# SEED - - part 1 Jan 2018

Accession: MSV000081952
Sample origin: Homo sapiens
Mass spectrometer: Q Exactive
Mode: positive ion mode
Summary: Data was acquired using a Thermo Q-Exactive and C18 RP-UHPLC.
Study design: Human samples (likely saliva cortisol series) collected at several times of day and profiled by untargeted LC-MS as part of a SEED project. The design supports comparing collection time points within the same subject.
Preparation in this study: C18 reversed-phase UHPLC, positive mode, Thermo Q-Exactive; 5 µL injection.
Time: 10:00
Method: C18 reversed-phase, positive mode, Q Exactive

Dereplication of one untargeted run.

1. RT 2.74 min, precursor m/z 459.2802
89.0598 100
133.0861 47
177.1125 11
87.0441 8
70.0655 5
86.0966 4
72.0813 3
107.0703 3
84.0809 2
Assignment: Best structure, with high confidence: decaethylene glycol, OCCOCCOCCOCCOCCOCCOCCOCCOCCOCCO (C20H42O11, [M+H]+). Class: Organooxygen compounds. (p = 0.91).
Chance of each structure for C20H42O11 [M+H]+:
- 91% decaethylene glycol, OCCOCCOCCOCCOCCOCCOCCOCCOCCOCCO
- 9% none of these
Assigned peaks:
- m/z 87.0441 C4H7O2+
- m/z 89.0598 C4H9O2+ (piece *CCOCCO)
- m/z 133.0861 C6H13O3+ (piece *CCOCCOCCO)
- m/z 177.1125 C8H17O4+ (piece *CCOCCOCCOCCO)

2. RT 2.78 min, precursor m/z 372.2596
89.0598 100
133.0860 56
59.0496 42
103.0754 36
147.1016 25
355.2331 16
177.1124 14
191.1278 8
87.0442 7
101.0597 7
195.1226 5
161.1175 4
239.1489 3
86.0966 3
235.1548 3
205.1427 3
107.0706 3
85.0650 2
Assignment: Ion C16H38NO8+, likely [M+NH4]+ of C16H34O8; structure open. Class: Organooxygen compounds. (p = 0.99).
Chance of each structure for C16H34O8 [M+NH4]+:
- 8% COCCOCCOCCOCCOCCOCCOCCOC
- 6% CC(O)COC(C)COCCOCCOCCOCCOCCO (in silico)
- 4% OCCCOCCOCCOCCOCCOCCOCCCO
- 82% none of these
Assigned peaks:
- m/z 59.0496 C3H7O+
- m/z 87.0442 C4H7O2+
- m/z 89.0598 C4H9O2+
- m/z 101.0597 C5H9O2+
- m/z 103.0754 C5H11O2+
- m/z 133.0860 C6H13O3+
- m/z 147.1016 C7H15O3+
- m/z 161.1175 C8H17O3+
- m/z 177.1124 C8H17O4+ (C8H21NO4 lost)
- m/z 191.1278 C9H19O4+ (C7H19NO4 lost)
- m/z 195.1226 C8H19O5+ (C8H19NO3 lost)
- m/z 355.2331 C16H35O8+ (NH3 lost)

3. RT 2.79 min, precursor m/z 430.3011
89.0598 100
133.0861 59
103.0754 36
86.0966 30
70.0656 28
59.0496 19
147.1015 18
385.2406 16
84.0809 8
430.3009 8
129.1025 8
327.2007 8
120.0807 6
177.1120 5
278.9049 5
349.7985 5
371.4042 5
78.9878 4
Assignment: The ion is C19H44NO9+. Class: Organooxygen compounds. (p = 0.99).
Assigned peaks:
- m/z 59.0496 C3H7O+
- m/z 89.0598 C4H9O2+
- m/z 103.0754 C5H11O2+
- m/z 133.0861 C6H13O3+
- m/z 147.1015 C7H15O3+
- m/z 177.1120 C8H17O4+
- m/z 327.2007 C14H31O8+ (C5H13NO lost)
- m/z 430.3009 precursor

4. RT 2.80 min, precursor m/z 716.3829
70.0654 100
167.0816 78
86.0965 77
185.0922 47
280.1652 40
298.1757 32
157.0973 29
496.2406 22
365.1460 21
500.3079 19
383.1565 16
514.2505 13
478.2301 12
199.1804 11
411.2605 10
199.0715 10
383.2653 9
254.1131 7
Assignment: Ion C31H54N7O12+, likely [M+H]+ of C31H53N7O12; structure open. Class: Polypeptides. (p = 0.98).
Assigned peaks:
- m/z 70.0654 C4H8N+
- m/z 86.0965 C5H12N+
- m/z 157.0973 C7H13N2O2+
- m/z 167.0816 C8H11N2O2+
- m/z 185.0922 C8H13N2O3+
- m/z 199.0715 C8H11N2O4+
- m/z 199.1804 C11H23N2O+
- m/z 254.1131 C11H16N3O4+
- m/z 280.1652 C14H22N3O3+
- m/z 298.1757 C14H24N3O4+
- m/z 514.2505 C22H36N5O9+

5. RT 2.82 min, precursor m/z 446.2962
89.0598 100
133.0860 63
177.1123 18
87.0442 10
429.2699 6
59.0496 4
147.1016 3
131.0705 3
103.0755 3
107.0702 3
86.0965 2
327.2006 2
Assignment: Ion C19H44NO10+, likely [M+NH4]+ of C19H40O10; structure open. Class: Organooxygen compounds. (p = 0.99).
Chance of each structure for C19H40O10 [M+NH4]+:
- 27% CC(O)COCCOCCOCCOCCOCCOCCOCCOCCO
- 9% CC(CO)OCCOCCOCCOCCOCCOCCOCCOCCO (in silico)
- 7% nonaethylene glycol monomethyl ether, COCCOCCOCCOCCOCCOCCOCCOCCOCCO
- 4% OCCCOCCOCCOCCOCCOCCOCCOCCOCCO (in silico)
- 53% none of these
Assigned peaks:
- m/z 59.0496 C3H7O+
- m/z 87.0442 C4H7O2+
- m/z 89.0598 C4H9O2+
- m/z 133.0860 C6H13O3+
- m/z 177.1123 C8H17O4+
- m/z 429.2699 C19H41O10+ (NH3 lost)

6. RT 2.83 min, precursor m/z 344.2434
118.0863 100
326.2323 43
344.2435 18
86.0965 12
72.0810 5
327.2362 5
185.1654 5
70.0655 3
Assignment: Best ion formula, uncertain: C18H34NO5+. (p = 0.88).
Assigned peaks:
- m/z 72.0810 C4H10N+
- m/z 86.0965 C5H12N+
- m/z 118.0863 C5H12NO2+
- m/z 326.2323 C18H32NO4+ (H2O lost)
- m/z 344.2435 precursor

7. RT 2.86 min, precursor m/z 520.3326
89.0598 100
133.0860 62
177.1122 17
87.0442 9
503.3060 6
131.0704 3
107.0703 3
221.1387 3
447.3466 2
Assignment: undecaethylene glycol, C22H46O12, [M+NH4]+, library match (level 2). SMILES OCCOCCOCCOCCOCCOCCOCCOCCOCCOCCOCCO. (Organic oxygen compounds > Organooxygen compounds).
Assigned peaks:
- m/z 87.0442 C4H7O2+
- m/z 89.0598 C4H9O2+ (piece *CCOCCO)
- m/z 131.0704 C6H11O3+
- m/z 133.0860 C6H13O3+ (piece *CCOCCOCCO)
- m/z 177.1122 C8H17O4+ (piece *CCOCCOCCOCCO)
- m/z 221.1387 C10H21O5+ (piece *CCOCCOCCOCCOCCO)
- m/z 503.3060 C22H47O12+ (NH3 lost)

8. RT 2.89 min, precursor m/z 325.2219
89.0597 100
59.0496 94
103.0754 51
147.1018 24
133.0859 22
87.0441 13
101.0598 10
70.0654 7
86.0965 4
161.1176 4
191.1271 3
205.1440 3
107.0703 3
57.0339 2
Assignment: Ion C15H33O7+, likely [M+H]+ of C15H32O7; structure open. Class: Organooxygen compounds. (p = 0.99).
Chance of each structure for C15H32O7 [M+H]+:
- 6% OCCCOCCCOCCCOCCOCCOCCO (in silico)
- 5% CCOCCOCCOCCOCCOCCOCCOC
- 3% COCCOCCCOCCOCCOCCOCCOC (in silico)
- 86% none of these
Assigned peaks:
- m/z 59.0496 C3H7O+
- m/z 87.0441 C4H7O2+
- m/z 89.0597 C4H9O2+
- m/z 101.0598 C5H9O2+
- m/z 103.0754 C5H11O2+
- m/z 133.0859 C6H13O3+ (C9H20O4 lost)
- m/z 147.1018 C7H15O3+ (C8H18O4 lost)

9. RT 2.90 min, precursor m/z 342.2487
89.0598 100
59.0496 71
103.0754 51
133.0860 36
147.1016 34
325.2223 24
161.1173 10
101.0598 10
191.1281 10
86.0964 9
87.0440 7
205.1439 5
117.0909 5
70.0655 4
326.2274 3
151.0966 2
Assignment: Ion C15H36NO7+, likely [M+NH4]+ of C15H32O7; structure open. Class: Organooxygen compounds. (p = 0.99).
Chance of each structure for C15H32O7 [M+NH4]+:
- 11% CCOCCOCCOCCOCCOCCOCCOC
- 8% COCCOCCCOCCOCCOCCOCCOC (in silico)
- 3% OCCCOCCCOCCCOCCOCCOCCO (in silico)
- 78% none of these
Assigned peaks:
- m/z 59.0496 C3H7O+
- m/z 87.0440 C4H7O2+
- m/z 89.0598 C4H9O2+
- m/z 101.0598 C5H9O2+
- m/z 103.0754 C5H11O2+
- m/z 117.0909 C6H13O2+
- m/z 133.0860 C6H13O3+
- m/z 147.1016 C7H15O3+ (C8H21NO4 lost)
- m/z 161.1173 C8H17O3+ (C7H19NO4 lost)
- m/z 325.2223 C15H33O7+ (NH3 lost)

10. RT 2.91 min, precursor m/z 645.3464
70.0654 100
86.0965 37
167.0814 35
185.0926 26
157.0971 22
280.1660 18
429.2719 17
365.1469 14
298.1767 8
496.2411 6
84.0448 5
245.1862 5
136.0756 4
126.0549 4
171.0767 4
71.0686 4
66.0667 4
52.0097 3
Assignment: Ion C28H49N6O11+, likely [M+H]+ of C28H48N6O11; structure open. Class: Polypeptides. (p = 0.99).
Assigned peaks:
- m/z 70.0654 C4H8N+
- m/z 84.0448 C4H6NO+
- m/z 86.0965 C5H12N+
- m/z 126.0549 C6H8NO2+
- m/z 136.0756 C8H10NO+
- m/z 157.0971 C7H13N2O2+
- m/z 167.0814 C8H11N2O2+
- m/z 171.0767 C7H11N2O3+
- m/z 185.0926 C8H13N2O3+
- m/z 245.1862 C12H25N2O3+
- m/z 280.1660 C14H22N3O3+
- m/z 298.1767 C14H24N3O4+
- m/z 429.2719 C20H37N4O6+
- m/z 496.2411 C22H34N5O8+ (C6H15NO3 lost)

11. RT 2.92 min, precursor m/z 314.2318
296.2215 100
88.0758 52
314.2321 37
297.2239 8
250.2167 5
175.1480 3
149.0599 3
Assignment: Best ion formula, uncertain: C17H32NO4+. (p = 0.86).
Assigned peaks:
- m/z 88.0758 C4H10NO+
- m/z 250.2167 C16H28NO+ (CH2O2 + H2O lost)
- m/z 296.2215 C17H30NO3+ (H2O lost)
- m/z 314.2321 precursor

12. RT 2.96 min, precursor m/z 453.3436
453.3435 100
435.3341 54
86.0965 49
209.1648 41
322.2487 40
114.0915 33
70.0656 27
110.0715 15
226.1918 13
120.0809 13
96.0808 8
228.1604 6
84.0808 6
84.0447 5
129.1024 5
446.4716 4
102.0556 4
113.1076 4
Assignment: Best ion formula, uncertain: C24H45N4O4+. (p = 0.60).
Assigned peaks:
- m/z 70.0656 C4H8N+
- m/z 84.0447 C4H6NO+
- m/z 84.0808 C5H10N+
- m/z 86.0965 C5H12N+
- m/z 96.0808 C6H10N+
- m/z 102.0556 C4H8NO2+
- m/z 110.0715 C5H8N3+
- m/z 113.1076 C6H13N2+
- m/z 114.0915 C6H12NO+
- m/z 120.0809 C8H10N+
- m/z 129.1024 C6H13N2O+
- m/z 209.1648 C12H21N2O+
- m/z 226.1918 C12H24N3O+
- m/z 228.1604 C12H22NO3+
- m/z 322.2487 C18H32N3O2+ (C6H13NO2 lost)
- m/z 435.3341 C24H43N4O3+ (H2O lost)
- m/z 453.3435 precursor

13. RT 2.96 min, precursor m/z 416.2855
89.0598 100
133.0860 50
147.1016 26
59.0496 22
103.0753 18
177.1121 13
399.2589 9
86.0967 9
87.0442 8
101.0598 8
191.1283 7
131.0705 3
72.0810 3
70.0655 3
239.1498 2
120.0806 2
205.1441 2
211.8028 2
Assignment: Ion C18H42NO9+, likely [M+NH4]+ of C18H38O9; structure open. Class: Organooxygen compounds. (p = 0.99).
Chance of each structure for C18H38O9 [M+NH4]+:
- 13% CC(O)COC(C)COCCOCCOCCOCCOCCOCCO (in silico)
- 5% COCCOCCOCCOCCOCCOCCOCCOCCCO
- 5% COCCOCCOCCOCCOCCOCCOCCOCCOC
- 3% CC(CO)OCC(C)OCCOCCOCCOCCOCCOCCO (in silico)
- 74% none of these
Assigned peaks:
- m/z 59.0496 C3H7O+
- m/z 87.0442 C4H7O2+
- m/z 89.0598 C4H9O2+
- m/z 101.0598 C5H9O2+
- m/z 103.0753 C5H11O2+
- m/z 133.0860 C6H13O3+
- m/z 147.1016 C7H15O3+
- m/z 177.1121 C8H17O4+
- m/z 191.1283 C9H19O4+
- m/z 399.2589 C18H39O9+ (NH3 lost)

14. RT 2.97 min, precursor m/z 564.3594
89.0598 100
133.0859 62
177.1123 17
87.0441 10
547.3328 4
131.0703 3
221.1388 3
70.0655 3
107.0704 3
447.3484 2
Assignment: C24H50O13, seen as [M+NH4]+. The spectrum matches dodecaethylene glycol, OCCOCCOCCOCCOCCOCCOCCOCCOCCOCCOCCOCCO (MSI level 2). Belongs to Organooxygen compounds.
Assigned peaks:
- m/z 87.0441 C4H7O2+
- m/z 89.0598 C4H9O2+ (piece *CCOCCO)
- m/z 131.0703 C6H11O3+
- m/z 133.0859 C6H13O3+ (piece *CCOCCOCCO)
- m/z 177.1123 C8H17O4+ (piece *CCOCCOCCOCCO)
- m/z 221.1388 C10H21O5+ (piece *CCOCCOCCOCCOCCO)
- m/z 547.3328 C24H51O13+ (NH3 lost)

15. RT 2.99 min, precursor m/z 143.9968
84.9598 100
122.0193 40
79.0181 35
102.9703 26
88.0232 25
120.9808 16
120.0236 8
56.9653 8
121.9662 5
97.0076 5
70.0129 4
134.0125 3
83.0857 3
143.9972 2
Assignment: Not annotated.

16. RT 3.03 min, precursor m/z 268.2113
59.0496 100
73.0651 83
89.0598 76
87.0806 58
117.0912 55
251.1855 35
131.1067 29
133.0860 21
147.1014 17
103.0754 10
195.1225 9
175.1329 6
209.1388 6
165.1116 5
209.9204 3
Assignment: Ion C12H30NO5+, likely [M+NH4]+ of C12H26O5; structure open. Class: Organooxygen compounds. (p = 0.99).
Chance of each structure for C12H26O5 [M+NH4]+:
- 30% 1-[2-[2-[2-(2-methoxyethoxy)ethoxy]ethoxy]ethoxy]propane, CCCOCCOCCOCCOCCOC
- 70% none of these
Assigned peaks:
- m/z 59.0496 C3H7O+
- m/z 73.0651 C4H9O+ (C8H21NO4 lost)
- m/z 87.0806 C5H11O+ (C7H19NO4 lost)
- m/z 89.0598 C4H9O2+ (C8H21NO3 lost)
- m/z 103.0754 C5H11O2+ (C7H19NO3 lost)
- m/z 117.0912 C6H13O2+ (C6H17NO3 lost)
- m/z 131.1067 C7H15O2+ (C5H15NO3 lost)
- m/z 133.0860 C6H13O3+ (C6H17NO2 lost)
- m/z 147.1014 C7H15O3+ (C5H15NO2 lost)
- m/z 165.1116 C7H17O4+ (C5H13NO lost)
- m/z 175.1329 C9H19O3+ (C3H11NO2 lost)
- m/z 195.1225 C8H19O5+ (C4H11N lost)
- m/z 209.1388 C9H21O5+ (C3H9N lost)
- m/z 251.1855 C12H27O5+ (NH3 lost)

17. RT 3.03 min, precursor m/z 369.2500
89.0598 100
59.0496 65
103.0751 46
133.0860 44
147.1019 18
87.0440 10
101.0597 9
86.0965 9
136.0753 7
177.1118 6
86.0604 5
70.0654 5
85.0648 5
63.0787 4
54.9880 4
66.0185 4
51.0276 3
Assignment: Ion C17H37O8+, likely [M+H]+ of C17H36O8; structure open. Class: Organooxygen compounds. (p = 0.97).
Assigned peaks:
- m/z 59.0496 C3H7O+
- m/z 85.0648 C5H9O+
- m/z 87.0440 C4H7O2+
- m/z 89.0598 C4H9O2+
- m/z 101.0597 C5H9O2+
- m/z 103.0751 C5H11O2+
- m/z 133.0860 C6H13O3+
- m/z 147.1019 C7H15O3+
- m/z 177.1118 C8H17O4+ (C9H20O4 lost)

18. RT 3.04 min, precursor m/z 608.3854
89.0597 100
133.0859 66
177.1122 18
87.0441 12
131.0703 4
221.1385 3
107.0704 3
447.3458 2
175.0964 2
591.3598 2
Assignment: Formula C26H54O14, ion [M+NH4]+. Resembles HO-PEG13-OH (OCCOCCOCCOCCOCCOCCOCCOCCOCCOCCOCCOCCOCCO) but not peak for peak; possibly an isomer.
Assigned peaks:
- m/z 87.0441 C4H7O2+
- m/z 89.0597 C4H9O2+
- m/z 133.0859 C6H13O3+
- m/z 177.1122 C8H17O4+
- m/z 221.1385 C10H21O5+

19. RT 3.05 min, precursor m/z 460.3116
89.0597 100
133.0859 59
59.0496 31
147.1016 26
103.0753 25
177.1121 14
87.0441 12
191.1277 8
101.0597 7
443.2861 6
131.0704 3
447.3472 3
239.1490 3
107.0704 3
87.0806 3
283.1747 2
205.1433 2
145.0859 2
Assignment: Ion C20H46NO10+, likely [M+NH4]+ of C20H42O10; structure open. Class: Organooxygen compounds. (p = 0.99).
Chance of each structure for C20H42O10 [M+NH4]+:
- 9% CC(O)COC(C)COCCOCCOCCOCCOCCOCCOCCO (in silico)
- 6% CC(CO)OCC(C)OCCOCCOCCOCCOCCOCCOCCO (in silico)
- 85% none of these
Assigned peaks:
- m/z 59.0496 C3H7O+
- m/z 87.0441 C4H7O2+
- m/z 89.0597 C4H9O2+
- m/z 101.0597 C5H9O2+
- m/z 103.0753 C5H11O2+
- m/z 133.0859 C6H13O3+
- m/z 147.1016 C7H15O3+
- m/z 177.1121 C8H17O4+
- m/z 191.1277 C9H19O4+
- m/z 443.2861 C20H43O10+ (NH3 lost)

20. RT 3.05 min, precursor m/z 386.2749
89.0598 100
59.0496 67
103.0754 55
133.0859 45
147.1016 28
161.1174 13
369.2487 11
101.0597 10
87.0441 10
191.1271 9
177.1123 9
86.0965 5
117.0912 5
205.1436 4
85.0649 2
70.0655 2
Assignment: Ion C17H40NO8+, likely [M+NH4]+ of C17H36O8; structure open. Class: Organooxygen compounds. (p = 0.99).
Assigned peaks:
- m/z 59.0496 C3H7O+
- m/z 87.0441 C4H7O2+
- m/z 89.0598 C4H9O2+
- m/z 101.0597 C5H9O2+
- m/z 103.0754 C5H11O2+
- m/z 117.0912 C6H13O2+
- m/z 133.0859 C6H13O3+
- m/z 147.1016 C7H15O3+
- m/z 161.1174 C8H17O3+
- m/z 177.1123 C8H17O4+
- m/z 191.1271 C9H19O4+ (C8H21NO4 lost)
- m/z 369.2487 C17H37O8+ (NH3 lost)

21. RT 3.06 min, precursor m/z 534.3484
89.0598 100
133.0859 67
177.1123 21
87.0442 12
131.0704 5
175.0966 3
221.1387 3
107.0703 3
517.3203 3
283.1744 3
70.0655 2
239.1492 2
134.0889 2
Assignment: Ion C23H52NO12+, likely [M+NH4]+ of C23H48O12; structure open. Class: Organooxygen compounds. (p = 0.99).
Chance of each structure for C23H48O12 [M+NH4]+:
- 30% CC(O)COCCOCCOCCOCCOCCOCCOCCOCCOCCOCCO
- 28% COCCOCCOCCOCCOCCOCCOCCOCCOCCOCCOCCO
- 12% OCCCOCCOCCOCCOCCOCCOCCOCCOCCOCCOCCO
- 3% CC(CO)OCCOCCOCCOCCOCCOCCOCCOCCOCCOCCO (in silico)
- 27% none of these
Assigned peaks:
- m/z 87.0442 C4H7O2+
- m/z 89.0598 C4H9O2+
- m/z 131.0704 C6H11O3+
- m/z 133.0859 C6H13O3+
- m/z 177.1123 C8H17O4+

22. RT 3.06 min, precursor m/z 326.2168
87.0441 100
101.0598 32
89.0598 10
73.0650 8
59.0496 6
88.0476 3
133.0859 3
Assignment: Ion C14H32NO7+, likely [M+NH4]+ of C14H28O7; structure open. (p = 0.94).
Chance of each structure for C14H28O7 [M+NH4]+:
- 10% CCOCCOCCOCCOCCOCCOC(C)=O
- 90% none of these
Assigned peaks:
- m/z 59.0496 C3H7O+
- m/z 73.0650 C4H9O+
- m/z 87.0441 C4H7O2+
- m/z 89.0598 C4H9O2+
- m/z 101.0598 C5H9O2+

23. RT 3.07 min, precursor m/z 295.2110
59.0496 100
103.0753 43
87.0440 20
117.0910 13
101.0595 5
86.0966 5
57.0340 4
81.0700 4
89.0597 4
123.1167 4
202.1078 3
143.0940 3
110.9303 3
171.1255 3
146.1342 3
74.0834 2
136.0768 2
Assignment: Ion C14H31O6+, likely [M+H]+ of C14H30O6; structure open. Class: Organooxygen compounds. (p = 0.96).
Chance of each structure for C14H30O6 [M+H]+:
- 8% COCCOCCCOCCCOCCOCCOC (in silico)
- 6% CC(O)COCC(C)OCCOC(C)COCC(C)O
- 5% CC(O)COC(C)COCCOCC(C)OCC(C)O
- 3% OCCCOCCCOCCCOCCOCCCO (in silico)
- 78% none of these
Assigned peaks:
- m/z 59.0496 C3H7O+
- m/z 87.0440 C4H7O2+
- m/z 101.0595 C5H9O2+ (C9H22O4 lost)
- m/z 103.0753 C5H11O2+ (C9H20O4 lost)
- m/z 117.0910 C6H13O2+ (C8H18O4 lost)

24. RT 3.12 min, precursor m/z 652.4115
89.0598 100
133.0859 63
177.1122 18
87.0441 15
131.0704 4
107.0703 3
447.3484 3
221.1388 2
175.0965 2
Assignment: C28H58O15, [M+NH4]+: HO-PEG14-OH or an isomer (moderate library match). OCCOCCOCCOCCOCCOCCOCCOCCOCCOCCOCCOCCOCCOCCO.
Assigned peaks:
- m/z 87.0441 C4H7O2+
- m/z 89.0598 C4H9O2+
- m/z 131.0704 C6H11O3+
- m/z 133.0859 C6H13O3+
- m/z 175.0965 C8H15O4+
- m/z 177.1122 C8H17O4+
- m/z 221.1388 C10H21O5+

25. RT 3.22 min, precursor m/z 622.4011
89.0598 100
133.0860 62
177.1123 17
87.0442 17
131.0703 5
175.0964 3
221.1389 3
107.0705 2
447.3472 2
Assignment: Ion C27H60NO14+, likely [M+NH4]+ of C27H56O14; structure open. Class: Organooxygen compounds. (p = 0.95).
Chance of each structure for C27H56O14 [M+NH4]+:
- 30% COCCOCCOCCOCCOCCOCCOCCOCCOCCOCCOCCOCCOCCO
- 4% CC(O)COCCOCCOCCOCCOCCOCCOCCOCCOCCOCCOCCOCCO (in silico)
- 66% none of these
Assigned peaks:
- m/z 87.0442 C4H7O2+
- m/z 89.0598 C4H9O2+
- m/z 131.0703 C6H11O3+
- m/z 133.0860 C6H13O3+
- m/z 177.1123 C8H17O4+

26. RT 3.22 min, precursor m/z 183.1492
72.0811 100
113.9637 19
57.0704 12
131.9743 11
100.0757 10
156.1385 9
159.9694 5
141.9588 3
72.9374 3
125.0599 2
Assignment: The ion is C10H19N2O+. (p = 1.00).
Assigned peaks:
- m/z 57.0704 C4H9+ (C6H10N2O lost)
- m/z 72.0811 C4H10N+ (C6H9NO lost)
- m/z 100.0757 C5H10NO+ (C5H9N lost)
- m/z 156.1385 C9H18NO+ (HCN lost)

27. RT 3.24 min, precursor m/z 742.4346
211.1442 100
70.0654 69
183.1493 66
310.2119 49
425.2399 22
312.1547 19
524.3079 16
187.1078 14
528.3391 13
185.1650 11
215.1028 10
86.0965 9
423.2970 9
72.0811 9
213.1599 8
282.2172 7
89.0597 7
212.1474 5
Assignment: Ion C34H60N7O11+, likely [M+H]+ of C34H59N7O11; structure open. Class: Carboxylic acids and derivatives. (p = 1.00).
Assigned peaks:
- m/z 70.0654 C4H8N+
- m/z 72.0811 C4H10N+
- m/z 86.0965 C5H12N+
- m/z 89.0597 C4H9O2+
- m/z 183.1493 C10H19N2O+
- m/z 185.1650 C10H21N2O+
- m/z 187.1078 C8H15N2O3+
- m/z 211.1442 C11H19N2O2+
- m/z 213.1599 C11H21N2O2+
- m/z 215.1028 C9H15N2O4+
- m/z 282.2172 C15H28N3O2+
- m/z 310.2119 C16H28N3O3+
- m/z 312.1547 C14H22N3O5+

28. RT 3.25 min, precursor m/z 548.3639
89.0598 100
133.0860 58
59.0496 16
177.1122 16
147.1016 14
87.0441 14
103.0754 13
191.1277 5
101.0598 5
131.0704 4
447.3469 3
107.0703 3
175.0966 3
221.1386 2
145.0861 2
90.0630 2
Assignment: Ion C24H54NO12+, likely [M+NH4]+ of C24H50O12; structure open. Class: Organooxygen compounds. (p = 0.91).
Chance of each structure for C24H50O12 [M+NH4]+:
- 13% CCOCCOCCOCCOCCOCCOCCOCCOCCOCCOCCOCCO (in silico)
- 87% none of these
Assigned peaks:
- m/z 59.0496 C3H7O+
- m/z 87.0441 C4H7O2+
- m/z 89.0598 C4H9O2+
- m/z 101.0598 C5H9O2+
- m/z 103.0754 C5H11O2+
- m/z 131.0704 C6H11O3+
- m/z 133.0860 C6H13O3+
- m/z 147.1016 C7H15O3+
- m/z 177.1122 C8H17O4+
- m/z 191.1277 C9H19O4+

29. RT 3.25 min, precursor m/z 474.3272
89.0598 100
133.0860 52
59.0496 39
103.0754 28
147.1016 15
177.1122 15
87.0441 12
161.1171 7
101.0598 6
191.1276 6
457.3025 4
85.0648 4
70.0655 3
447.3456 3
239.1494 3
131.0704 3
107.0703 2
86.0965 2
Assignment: Ion C21H48NO10+, likely [M+NH4]+ of C21H44O10; structure open. Class: Organooxygen compounds. (p = 0.98).
Chance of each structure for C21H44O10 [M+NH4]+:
- 12% CCOCCOCCOCCOCCOCCOCCOCCOCCOCCOC
- 88% none of these
Assigned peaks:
- m/z 59.0496 C3H7O+
- m/z 87.0441 C4H7O2+
- m/z 89.0598 C4H9O2+
- m/z 101.0598 C5H9O2+
- m/z 103.0754 C5H11O2+
- m/z 133.0860 C6H13O3+
- m/z 147.1016 C7H15O3+
- m/z 161.1171 C8H17O3+
- m/z 177.1122 C8H17O4+
- m/z 191.1276 C9H19O4+
